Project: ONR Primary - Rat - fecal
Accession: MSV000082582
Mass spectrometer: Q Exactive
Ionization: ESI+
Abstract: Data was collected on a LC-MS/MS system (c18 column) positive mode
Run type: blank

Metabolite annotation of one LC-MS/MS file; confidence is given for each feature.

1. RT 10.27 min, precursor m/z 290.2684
strong (20-100%):
290.2687 [precursor]; 242.2479 [C15H32NO+ (loss of CH4O2)]
weak (0-20%):
88.0758 [C4H10NO+]; 122.0812 [C4H12NO3+ (loss of C12H24)]; 74.0604 [C3H8NO+]; 56.0500 [C3H6N+]; 58.0656 [C3H8N+]; 118.0862 [C5H12NO2+ (loss of C11H24O)]; 57.0704 [C4H9+]; 243.2519; 272.2579 [C16H34NO2+ (loss of H2O)]
-> Ion formula C16H36NO3+; adduct and structure open. Class: Organonitrogen compounds. (p = 0.99)

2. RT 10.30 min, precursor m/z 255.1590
strong (20-100%):
195.1380 [C12H19O2+ (loss of C2H4O2)]
weak (0-20%):
109.1013 [C8H13+ (loss of C6H10O4)]; 151.1483 [C11H19+ (loss of C3H4O4)]; 139.0754 [C8H11O2+ (loss of C6H12O2)]; 149.1327 [C11H17+ (loss of C3H6O4)]; 57.0704 [C4H9+ (loss of C10H14O4)]; 255.1595 [precursor]; 167.1430 [C11H19O+ (loss of C3H4O3)]; 137.0961 [C9H13O+ (loss of C5H10O3)]; 196.1414; 95.0856 [C7H11+ (loss of C7H12O4)]; 193.1587 [C13H21O+ (loss of CH2O3)]; 125.0962 [C8H13O+ (loss of C6H10O3)]; 191.1432 [C13H19O+ (loss of CH2O2 + H2O)]
-> Ion formula C14H23O4+; adduct and structure open. (p = 0.99)

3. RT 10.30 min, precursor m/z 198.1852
strong (20-100%):
158.1541 [C9H20NO+ (loss of C3H4)]
weak (0-20%):
102.0914 [C5H12NO+ (loss of C7H12)]; 91.0543 [C7H7+ (loss of C5H17NO)]; 115.9642; 198.1854 [precursor]
-> Tentative composition C12H24NO+. (p = 0.74)

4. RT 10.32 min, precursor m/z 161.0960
strong (20-100%):
161.0960 [precursor]
weak (0-20%):
133.1012 [C10H13+ (loss of CO)]; 105.0701 [C8H9+ (loss of C3H4O)]; 103.0945; 101.9830; 135.0764; 64.0158
-> Ion formula C11H13O+; adduct and structure open. (p = 1.00)

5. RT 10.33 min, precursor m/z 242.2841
strong (20-100%):
242.2844 [precursor]
weak (0-20%):
71.0860 [C5H11+ (loss of C11H25N)]; 57.0704 [C4H9+ (loss of C12H27N)]; 130.1592 [C8H20N+ (loss of C8H16)]; 152.1950; 110.0805; 212.0948
-> Ion formula C16H36N+; adduct and structure open. Class: Organonitrogen compounds. (p = 1.00)
